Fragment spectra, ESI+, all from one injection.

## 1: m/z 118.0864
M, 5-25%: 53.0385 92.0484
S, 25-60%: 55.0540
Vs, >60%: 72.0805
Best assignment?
Composition C5H12NO2+; not identified further. Class: Carboxylic acids and derivatives. Retention time: 14.4 min.
Assigned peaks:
  m/z 53.0385 C4H5+
  m/z 55.0540 C4H7+
  m/z 72.0805 C4H10N+

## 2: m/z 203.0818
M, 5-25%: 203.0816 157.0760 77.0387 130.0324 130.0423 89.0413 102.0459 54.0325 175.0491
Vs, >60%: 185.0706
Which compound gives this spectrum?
[M+H]+ of C11H10N2O2: Vasicinone, O=c1c2ccccc2nc2n1CCC2O, or an isomer much like it. Class: Diazanaphthalenes. Retention time: 14.6 min.
Assigned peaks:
  m/z 77.0387 C6H5+
  m/z 130.0423 C9H6O+•
  m/z 157.0760 C10H9N2+
  m/z 185.0706 C11H9N2O+
  m/z 203.0816 C11H11N2O2+ (precursor)
Chance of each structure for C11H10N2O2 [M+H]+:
  Vasicinone, O=c1c2ccccc2nc2n1CCC2O (0.43)
  not listed (0.57)

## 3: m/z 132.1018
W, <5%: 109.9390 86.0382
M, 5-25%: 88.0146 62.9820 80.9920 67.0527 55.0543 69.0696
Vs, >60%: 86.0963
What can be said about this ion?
Likely formula C6H13NO2 ([M+H]+, ion C6H14NO2+). Class: Carboxylic acids and derivatives. Retention time: 14.6 min.
Assigned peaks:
  m/z 55.0543 C4H7+
  m/z 69.0696 C5H9+
  m/z 86.0963 C5H12N+
Chance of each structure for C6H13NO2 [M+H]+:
  Leucine, CC(C)CC(N)C(=O)O (0.32)
  Isoleucine, CCC(C)C(N)C(=O)O (0.04)
  not listed (0.64)

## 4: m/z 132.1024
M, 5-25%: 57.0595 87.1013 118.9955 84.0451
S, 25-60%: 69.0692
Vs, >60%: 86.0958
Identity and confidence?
Likely formula C6H13NO2 ([M+H]+, ion C6H14NO2+). Retention time: 14.8 min.
Assigned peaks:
  m/z 69.0692 C5H9+
  m/z 84.0451 C4H6NO+
  m/z 86.0958 C5H12N+
Chance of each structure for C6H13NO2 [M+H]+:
  Leucine, CC(C)CC(N)C(=O)O (0.31)
  Isoleucine, CCC(C)C(N)C(=O)O (0.05)
  not listed (0.64)

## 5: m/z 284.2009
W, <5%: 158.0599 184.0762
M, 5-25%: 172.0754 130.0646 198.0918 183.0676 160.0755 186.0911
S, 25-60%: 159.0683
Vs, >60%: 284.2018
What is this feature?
Likely formula C19H25NO ([M+H]+, ion C19H26NO+). Class: Quinolines and derivatives. Retention time: 14.8 min.
Assigned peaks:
  m/z 130.0646 C9H8N+
  m/z 158.0599 C10H8NO+
  m/z 159.0683 C10H9NO+•
  m/z 160.0755 C10H10NO+
  m/z 172.0754 C11H10NO+
  m/z 184.0762 C12H10NO+
  m/z 186.0911 C12H12NO+
  m/z 198.0918 C13H12NO+
  m/z 284.2018 C19H26NO+ (precursor)

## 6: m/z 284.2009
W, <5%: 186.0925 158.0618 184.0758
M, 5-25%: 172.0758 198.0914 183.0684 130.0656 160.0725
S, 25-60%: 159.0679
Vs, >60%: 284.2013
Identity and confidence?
Likely formula C19H25NO ([M+H]+, ion C19H26NO+). Class: Quinolines and derivatives. Retention time: 14.9 min.
Assigned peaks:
  m/z 130.0656 C9H8N+
  m/z 159.0679 C10H9NO+•
  m/z 172.0758 C11H10NO+
  m/z 184.0758 C12H10NO+
  m/z 198.0914 C13H12NO+
  m/z 284.2013 C19H26NO+ (precursor)

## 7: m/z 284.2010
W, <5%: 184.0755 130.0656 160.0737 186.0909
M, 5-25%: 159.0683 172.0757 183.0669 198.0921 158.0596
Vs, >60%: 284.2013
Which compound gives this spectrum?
Likely formula C19H25NO ([M+H]+, ion C19H26NO+). Retention time: 14.9 min.
Assigned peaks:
  m/z 130.0656 C9H8N+
  m/z 158.0596 C10H8NO+
  m/z 159.0683 C10H9NO+•
  m/z 172.0757 C11H10NO+
  m/z 184.0755 C12H10NO+
  m/z 186.0909 C12H12NO+
  m/z 198.0921 C13H12NO+
  m/z 284.2013 C19H26NO+ (precursor)

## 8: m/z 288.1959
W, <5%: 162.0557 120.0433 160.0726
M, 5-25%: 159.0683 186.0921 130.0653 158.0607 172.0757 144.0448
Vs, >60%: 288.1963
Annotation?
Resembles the [M+H]+ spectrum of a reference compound (CCCCCCCCCc1c(C)c(O)c2ccccc2[n+]1[O-], m/z 302.2115); the precursor differs by -CH2. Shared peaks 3, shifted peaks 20. Formula C18H25NO2, [M+H]+. The scaffold is a hypothesis. Retention time: 15.0 min.
Assigned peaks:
  m/z 130.0653 C9H8N+
  m/z 144.0448 C9H6NO+
  m/z 158.0607 C10H8NO+
  m/z 159.0683 C10H9NO+•
  m/z 162.0557 C9H8NO2+
  m/z 172.0757 C11H10NO+
  m/z 186.0921 C12H12NO+
  m/z 288.1963 C18H26NO2+ (precursor)

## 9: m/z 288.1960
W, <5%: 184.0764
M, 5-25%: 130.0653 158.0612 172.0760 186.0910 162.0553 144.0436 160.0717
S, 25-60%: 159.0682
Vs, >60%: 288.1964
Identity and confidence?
Composition C18H26NO2+; not identified further. Class: Quinolines and derivatives. Retention time: 15.0 min.
Assigned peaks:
  m/z 130.0653 C9H8N+
  m/z 144.0436 C9H6NO+
  m/z 159.0682 C10H9NO+•
  m/z 162.0553 C9H8NO2+
  m/z 172.0760 C11H10NO+
  m/z 186.0910 C12H12NO+
  m/z 288.1964 C18H26NO2+ (precursor)

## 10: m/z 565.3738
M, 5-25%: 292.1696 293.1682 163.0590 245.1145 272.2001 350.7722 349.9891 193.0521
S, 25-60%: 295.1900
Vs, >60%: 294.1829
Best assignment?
Composition C36H50N2NaO2+; not identified further. Retention time: 15.0 min.
Assigned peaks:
  m/z 272.2001 C18H26NO+
  m/z 292.1696 C20H22NO+
  m/z 294.1829 C18H25NNaO+
  m/z 295.1900 C18H26NNaO+•

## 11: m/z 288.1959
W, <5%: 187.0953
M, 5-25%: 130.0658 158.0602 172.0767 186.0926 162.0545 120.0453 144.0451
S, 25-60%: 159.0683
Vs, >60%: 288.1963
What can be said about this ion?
Composition C18H26NO2+; not identified further. Retention time: 15.0 min.
Assigned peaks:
  m/z 120.0453 C7H6NO+
  m/z 130.0658 C9H8N+
  m/z 144.0451 C9H6NO+
  m/z 158.0602 C10H8NO+
  m/z 159.0683 C10H9NO+•
  m/z 162.0545 C9H8NO2+
  m/z 172.0767 C11H10NO+
  m/z 288.1963 C18H26NO2+ (precursor)

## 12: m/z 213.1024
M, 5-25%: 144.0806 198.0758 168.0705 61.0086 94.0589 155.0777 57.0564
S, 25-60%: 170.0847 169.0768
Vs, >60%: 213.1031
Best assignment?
Likely formula C13H12N2O ([M+H]+, ion C13H13N2O+). Retention time: 15.0 min.
Assigned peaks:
  m/z 144.0806 C10H10N+
  m/z 169.0768 C11H9N2+
  m/z 170.0847 C11H10N2+•
  m/z 213.1031 C13H13N2O+ (precursor)
Chance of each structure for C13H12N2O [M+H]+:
  Harmine, COc1ccc2c(c1)[nH]c1c(C)nccc12 (0.39)
  6-Methoxyharman, COc1ccc2[nH]c3c(C)nccc3c2c1 (0.11)
  not listed (0.50)

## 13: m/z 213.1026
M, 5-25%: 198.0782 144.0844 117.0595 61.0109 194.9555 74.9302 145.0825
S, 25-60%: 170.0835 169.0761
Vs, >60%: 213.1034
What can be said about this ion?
Likely formula C13H12N2O ([M+H]+, ion C13H13N2O+). Retention time: 15.0 min.
Assigned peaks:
  m/z 169.0761 C11H9N2+
  m/z 170.0835 C11H10N2+•
  m/z 198.0782 C12H10N2O+•
  m/z 213.1034 C13H13N2O+ (precursor)
Chance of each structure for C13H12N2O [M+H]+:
  6-Methoxyharman, COc1ccc2[nH]c3c(C)nccc3c2c1 (0.30)
  Harmine, COc1ccc2c(c1)[nH]c1c(C)nccc12 (0.18)
  7-methoxy-1-methyl-2H-pyrido[3,4-b]indole, COc1ccc2c3cc[nH]c(C)c-3nc2c1 (0.05)
  not listed (0.47)

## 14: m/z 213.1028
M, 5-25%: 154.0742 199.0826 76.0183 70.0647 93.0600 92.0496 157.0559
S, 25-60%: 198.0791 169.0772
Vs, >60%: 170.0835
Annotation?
Likely formula C13H12N2O ([M+H]+, ion C13H13N2O+). Retention time: 15.0 min.
Assigned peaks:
  m/z 70.0647 C4H8N+
  m/z 92.0496 C6H6N+
  m/z 169.0772 C11H9N2+
  m/z 170.0835 C11H10N2+•
  m/z 198.0791 C12H10N2O+•
Chance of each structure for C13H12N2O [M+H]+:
  Harmine, COc1ccc2c(c1)[nH]c1c(C)nccc12 (0.35)
  6-Methoxyharman, COc1ccc2[nH]c3c(C)nccc3c2c1 (0.07)
  not listed (0.58)

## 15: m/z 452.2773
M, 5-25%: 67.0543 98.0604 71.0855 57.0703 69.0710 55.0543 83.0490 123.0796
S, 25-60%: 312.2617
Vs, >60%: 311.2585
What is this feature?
LPE 16:1, C21H42NO7P, [M+H]+; lysophosphatidylethanolamine by its class-specific fragments. Retention time: 15.0 min.
Assigned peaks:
  m/z 55.0543 C4H7+
  m/z 57.0703 C4H9+
  m/z 67.0543 C5H7+
  m/z 71.0855 C5H11+
  m/z 83.0490 C5H7O+
  m/z 98.0604 C5H8NO+
  m/z 123.0796 C8H11O+
  m/z 311.2585 C19H35O3+

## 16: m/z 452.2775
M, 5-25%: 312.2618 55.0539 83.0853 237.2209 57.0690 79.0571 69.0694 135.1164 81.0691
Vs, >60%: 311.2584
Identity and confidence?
[M+H]+ of LPE 16:1, C21H42NO7P (rule-based lipid annotation). Retention time: 15.1 min.
Assigned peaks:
  m/z 55.0539 C4H7+
  m/z 57.0690 C4H9+
  m/z 69.0694 C5H9+
  m/z 81.0691 C6H9+
  m/z 83.0853 C6H11+
  m/z 135.1164 C10H15+
  m/z 237.2209 C16H29O+
  m/z 311.2584 C19H35O3+

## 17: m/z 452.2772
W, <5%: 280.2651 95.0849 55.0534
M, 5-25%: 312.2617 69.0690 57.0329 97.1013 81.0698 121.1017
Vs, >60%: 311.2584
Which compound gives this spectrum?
LPE 16:1, C21H42NO7P, [M+H]+; lysophosphatidylethanolamine by its class-specific fragments. Retention time: 15.1 min.
Assigned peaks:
  m/z 57.0329 C3H5O+
  m/z 69.0690 C5H9+
  m/z 81.0698 C6H9+
  m/z 95.0849 C7H11+
  m/z 97.1013 C7H13+
  m/z 121.1017 C9H13+
  m/z 311.2584 C19H35O3+

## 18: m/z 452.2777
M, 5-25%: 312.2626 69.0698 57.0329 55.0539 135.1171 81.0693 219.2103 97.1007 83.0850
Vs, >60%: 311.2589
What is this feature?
Level 3: LPE 16:1 | C21H42NO7P | [M+H]+. The chain is known only by its carbons and double bonds. Retention time: 15.1 min.
Assigned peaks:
  m/z 55.0539 C4H7+
  m/z 57.0329 C3H5O+
  m/z 69.0698 C5H9+
  m/z 81.0693 C6H9+
  m/z 83.0850 C6H11+
  m/z 97.1007 C7H13+
  m/z 135.1171 C10H15+
  m/z 219.2103 C16H27+
  m/z 311.2589 C19H35O3+

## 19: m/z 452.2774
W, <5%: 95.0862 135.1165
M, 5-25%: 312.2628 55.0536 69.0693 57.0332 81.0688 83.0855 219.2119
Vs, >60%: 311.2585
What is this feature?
Lipid: LPE 16:1 (C21H42NO7P, [M+H]+). Retention time: 15.1 min.
Assigned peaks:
  m/z 55.0536 C4H7+
  m/z 57.0332 C3H5O+
  m/z 69.0693 C5H9+
  m/z 83.0855 C6H11+
  m/z 95.0862 C7H11+
  m/z 135.1165 C10H15+
  m/z 219.2119 C16H27+
  m/z 311.2585 C19H35O3+

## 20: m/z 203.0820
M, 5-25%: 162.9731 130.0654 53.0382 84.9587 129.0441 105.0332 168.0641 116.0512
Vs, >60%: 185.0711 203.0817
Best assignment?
Likely formula C11H10N2O2 ([M+H]+, ion C11H11N2O2+). Retention time: 15.2 min.
Assigned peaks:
  m/z 53.0382 C4H5+
  m/z 105.0332 C7H5O+
  m/z 129.0441 C8H5N2+
  m/z 130.0654 C9H8N+
  m/z 185.0711 C11H9N2O+
  m/z 203.0817 C11H11N2O2+ (precursor)
Chance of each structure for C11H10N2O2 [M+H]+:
  Vasicinone, O=c1c2ccccc2nc2n1CCC2O (0.39)
  not listed (0.61)

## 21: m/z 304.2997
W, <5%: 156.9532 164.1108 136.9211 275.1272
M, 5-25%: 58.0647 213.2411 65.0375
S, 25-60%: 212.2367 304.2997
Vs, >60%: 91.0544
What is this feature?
[M]+ of C21H38N: Benzododecinium, CCCCCCCCCCCC[N+](C)(C)Cc1ccccc1, or an isomer much like it. Class: Benzene and substituted derivatives. Retention time: 15.3 min.
Assigned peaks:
  m/z 58.0647 C3H8N+
  m/z 91.0544 C7H7+
  m/z 212.2367 C14H30N+
  m/z 304.2997 C21H38N+ (precursor)
Chance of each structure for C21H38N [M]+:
  Benzododecinium, CCCCCCCCCCCC[N+](C)(C)Cc1ccccc1 (0.95)
  not listed (0.05)

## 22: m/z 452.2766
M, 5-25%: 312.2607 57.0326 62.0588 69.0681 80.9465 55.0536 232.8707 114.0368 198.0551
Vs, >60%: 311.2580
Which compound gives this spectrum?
Level 3: LPE 16:1 | C21H42NO7P | [M+H]+. Retention time: 15.3 min.
Assigned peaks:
  m/z 55.0536 C4H7+
  m/z 57.0326 C3H5O+
  m/z 311.2580 C19H35O3+

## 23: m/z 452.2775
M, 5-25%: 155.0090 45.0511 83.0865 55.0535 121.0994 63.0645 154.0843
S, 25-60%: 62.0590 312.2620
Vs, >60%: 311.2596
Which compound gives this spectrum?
Lipid: LPE 16:1 (C21H42NO7P, [M+H]+). Retention time: 15.3 min.
Assigned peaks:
  m/z 55.0535 C4H7+
  m/z 83.0865 C6H11+
  m/z 311.2596 C19H35O3+

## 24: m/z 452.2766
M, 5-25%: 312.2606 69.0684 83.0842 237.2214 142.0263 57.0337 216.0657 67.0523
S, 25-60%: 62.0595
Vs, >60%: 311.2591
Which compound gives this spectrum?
Lipid: LPE 16:1 (C21H42NO7P, [M+H]+). Retention time: 15.4 min.
Assigned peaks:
  m/z 57.0337 C3H5O+
  m/z 62.0595 C2H8NO+
  m/z 142.0263 C2H9NO4P+
  m/z 237.2214 C16H29O+
  m/z 311.2591 C19H35O3+

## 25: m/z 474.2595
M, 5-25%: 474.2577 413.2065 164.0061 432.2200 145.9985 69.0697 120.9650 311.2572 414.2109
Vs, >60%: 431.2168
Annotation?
Likely formula C21H42NO7P ([M+Na]+, ion C21H42NNaO7P+). Class: Glycerophospholipids. Retention time: 15.4 min.
Assigned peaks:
  m/z 69.0697 C5H9+
  m/z 145.9985 C2H6NNaO3P+
  m/z 413.2065 C19H35NaO6P+
  m/z 431.2168 C19H37NaO7P+
  m/z 474.2577 C21H42NNaO7P+ (precursor)

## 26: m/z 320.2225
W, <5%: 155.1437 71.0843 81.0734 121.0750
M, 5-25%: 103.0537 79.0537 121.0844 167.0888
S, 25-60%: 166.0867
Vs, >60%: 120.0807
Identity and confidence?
C19H29NO3, seen as [M+H]+. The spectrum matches Phe-C10:0, CCCCCCCCCC(=O)NC(Cc1ccccc1)C(=O)O (MSI level 2). Retention time: 15.4 min.
Assigned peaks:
  m/z 103.0537 C8H7+
  m/z 120.0807 C8H10N+ phenylalanine immonium
  m/z 155.1437 C10H19O+ from *C(=O)CCCCCCCCC
  m/z 166.0867 C9H12NO2+ from *NC(Cc1ccccc1)C(=O)O

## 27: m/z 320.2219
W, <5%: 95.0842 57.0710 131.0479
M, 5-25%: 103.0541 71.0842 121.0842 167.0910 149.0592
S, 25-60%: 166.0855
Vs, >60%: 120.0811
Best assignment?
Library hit: Phe-C10:0; C19H29NO3; [M+H]+; CCCCCCCCCC(=O)NC(Cc1ccccc1)C(=O)O. Retention time: 15.5 min.
Assigned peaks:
  m/z 103.0541 C8H7+
  m/z 120.0811 C8H10N+ phenylalanine immonium
  m/z 149.0592 C9H9O2+ from *C(Cc1ccccc1)C(=O)O
  m/z 166.0855 C9H12NO2+ from *NC(Cc1ccccc1)C(=O)O

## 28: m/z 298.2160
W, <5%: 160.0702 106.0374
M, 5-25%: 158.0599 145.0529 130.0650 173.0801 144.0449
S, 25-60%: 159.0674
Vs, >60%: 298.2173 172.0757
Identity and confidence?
Likely formula C20H27NO ([M+H]+, ion C20H28NO+). Class: Quinolines and derivatives. Retention time: 15.6 min.
Assigned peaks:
  m/z 130.0650 C9H8N+
  m/z 144.0449 C9H6NO+
  m/z 145.0529 C9H7NO+•
  m/z 158.0599 C10H8NO+
  m/z 159.0674 C10H9NO+•
  m/z 172.0757 C11H10NO+
  m/z 298.2173 C20H28NO+ (precursor)
Chance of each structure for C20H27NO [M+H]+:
  2-[(Z)-undec-4-enyl]-1H-quinolin-4-one, CCCCCCC=CCCCc1cc(=O)c2ccccc2[nH]1 (0.22)
  not listed (0.78)

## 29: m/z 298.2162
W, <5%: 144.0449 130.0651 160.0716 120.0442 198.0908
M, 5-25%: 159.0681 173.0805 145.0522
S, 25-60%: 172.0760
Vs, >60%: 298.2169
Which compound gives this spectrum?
Likely formula C20H27NO ([M+H]+, ion C20H28NO+). Class: Quinolines and derivatives. Retention time: 15.6 min.
Assigned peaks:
  m/z 120.0442 C7H6NO+
  m/z 130.0651 C9H8N+
  m/z 144.0449 C9H6NO+
  m/z 145.0522 C9H7NO+•
  m/z 159.0681 C10H9NO+•
  m/z 172.0760 C11H10NO+
  m/z 198.0908 C13H12NO+
  m/z 298.2169 C20H28NO+ (precursor)
Chance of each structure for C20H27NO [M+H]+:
  2-[(Z)-undec-4-enyl]-1H-quinolin-4-one, CCCCCCC=CCCCc1cc(=O)c2ccccc2[nH]1 (0.22)
  not listed (0.78)

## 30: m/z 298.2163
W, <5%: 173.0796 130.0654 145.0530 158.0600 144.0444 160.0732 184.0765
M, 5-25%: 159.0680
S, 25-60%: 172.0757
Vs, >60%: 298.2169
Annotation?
Likely formula C20H27NO ([M+H]+, ion C20H28NO+). Class: Quinolines and derivatives. Retention time: 15.6 min.
Assigned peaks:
  m/z 130.0654 C9H8N+
  m/z 144.0444 C9H6NO+
  m/z 158.0600 C10H8NO+
  m/z 159.0680 C10H9NO+•
  m/z 172.0757 C11H10NO+
  m/z 298.2169 C20H28NO+ (precursor)
Chance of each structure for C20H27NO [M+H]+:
  2-[(Z)-undec-4-enyl]-1H-quinolin-4-one, CCCCCCC=CCCCc1cc(=O)c2ccccc2[nH]1 (0.22)
  not listed (0.78)

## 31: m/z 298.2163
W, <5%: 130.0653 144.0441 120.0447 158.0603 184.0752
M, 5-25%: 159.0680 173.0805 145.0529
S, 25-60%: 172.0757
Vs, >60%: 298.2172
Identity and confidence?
Likely formula C20H27NO ([M+H]+, ion C20H28NO+). Class: Quinolines and derivatives. Retention time: 15.6 min.
Assigned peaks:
  m/z 120.0447 C7H6NO+
  m/z 130.0653 C9H8N+
  m/z 144.0441 C9H6NO+
  m/z 158.0603 C10H8NO+
  m/z 159.0680 C10H9NO+•
  m/z 172.0757 C11H10NO+
  m/z 184.0752 C12H10NO+
  m/z 298.2172 C20H28NO+ (precursor)
Chance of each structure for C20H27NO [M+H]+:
  2-[(Z)-undec-4-enyl]-1H-quinolin-4-one, CCCCCCC=CCCCc1cc(=O)c2ccccc2[nH]1 (0.22)
  not listed (0.78)

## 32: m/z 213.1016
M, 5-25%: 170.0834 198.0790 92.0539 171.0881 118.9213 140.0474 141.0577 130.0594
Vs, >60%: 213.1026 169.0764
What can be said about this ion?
Likely formula C13H12N2O ([M+H]+, ion C13H13N2O+). Retention time: 15.6 min.
Assigned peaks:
  m/z 141.0577 C10H7N+•
  m/z 169.0764 C11H9N2+
  m/z 170.0834 C11H10N2+•
  m/z 198.0790 C12H10N2O+•
  m/z 213.1026 C13H13N2O+ (precursor)
Chance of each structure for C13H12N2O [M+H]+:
  Harmine, COc1ccc2c(c1)[nH]c1c(C)nccc12 (0.39)
  6-Methoxyharman, COc1ccc2[nH]c3c(C)nccc3c2c1 (0.25)
  not listed (0.36)

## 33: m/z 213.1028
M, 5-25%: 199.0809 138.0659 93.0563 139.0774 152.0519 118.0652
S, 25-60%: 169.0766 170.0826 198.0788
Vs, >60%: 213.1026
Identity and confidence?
[M+H]+, C13H12N2O, COc1ccc2c(c1)[nH]c1c(C)nccc12, Harmine [level 2]. Compound class: Alkaloids and derivatives / Harmala alkaloids. Retention time: 15.6 min.
Assigned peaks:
  m/z 118.0652 C8H8N+
  m/z 169.0766 C11H9N2+
  m/z 198.0788 C12H10N2O+•
  m/z 213.1026 C13H13N2O+ (precursor)

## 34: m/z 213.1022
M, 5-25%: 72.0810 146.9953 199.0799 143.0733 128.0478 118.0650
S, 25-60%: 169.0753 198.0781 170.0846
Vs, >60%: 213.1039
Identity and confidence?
Likely formula C13H12N2O ([M+H]+, ion C13H13N2O+). Retention time: 15.9 min.
Assigned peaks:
  m/z 118.0650 C8H8N+
  m/z 143.0733 C10H9N+•
  m/z 169.0753 C11H9N2+
  m/z 170.0846 C11H10N2+•
  m/z 198.0781 C12H10N2O+•
  m/z 213.1039 C13H13N2O+ (precursor)
Chance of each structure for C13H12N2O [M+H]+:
  Harmine, COc1ccc2c(c1)[nH]c1c(C)nccc12 (0.39)
  6-Methoxyharman, COc1ccc2[nH]c3c(C)nccc3c2c1 (0.13)
  not listed (0.48)

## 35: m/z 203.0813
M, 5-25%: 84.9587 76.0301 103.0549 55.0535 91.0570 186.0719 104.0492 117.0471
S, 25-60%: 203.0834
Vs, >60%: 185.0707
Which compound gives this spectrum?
Likely formula C11H10N2O2 ([M+H]+, ion C11H11N2O2+). Retention time: 15.9 min.
Assigned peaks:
  m/z 55.0535 C4H7+
  m/z 76.0301 C6H4+•
  m/z 103.0549 C8H7+
  m/z 104.0492 C7H6N+
  m/z 185.0707 C11H9N2O+
  m/z 203.0834 C11H11N2O2+ (precursor)
Chance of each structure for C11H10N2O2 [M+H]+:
  Vasicinone, O=c1c2ccccc2nc2n1CCC2O (0.39)
  not listed (0.61)

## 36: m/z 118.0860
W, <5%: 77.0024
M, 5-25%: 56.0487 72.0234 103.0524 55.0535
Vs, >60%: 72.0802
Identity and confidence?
Composition C5H12NO2+; not identified further. Class: Carboxylic acids and derivatives. Retention time: 15.9 min.
Assigned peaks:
  m/z 55.0535 C4H7+
  m/z 56.0487 C3H6N+
  m/z 72.0802 C4H10N+

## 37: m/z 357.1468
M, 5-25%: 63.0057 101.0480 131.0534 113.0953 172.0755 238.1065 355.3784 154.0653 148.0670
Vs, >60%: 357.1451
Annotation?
Unknown. Retention time: 16.0 min.

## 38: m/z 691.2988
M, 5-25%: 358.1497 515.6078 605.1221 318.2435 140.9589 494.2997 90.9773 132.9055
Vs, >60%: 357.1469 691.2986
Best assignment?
Unknown. Retention time: 16.1 min.

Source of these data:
Source: Pseudomonas aeruginosa
Mass spectrometer: timsTOF Pro
Preparation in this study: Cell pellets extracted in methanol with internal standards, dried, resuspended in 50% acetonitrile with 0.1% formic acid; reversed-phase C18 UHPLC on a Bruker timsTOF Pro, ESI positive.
This injection: time: grown to OD600 about 2; medium: LB medium; method: reversed-phase C18 LC-MS, ESI positive, timsTOF Pro; material: bacterial cell pellet; extract: methanol; strain: isolate ZG8510487
Data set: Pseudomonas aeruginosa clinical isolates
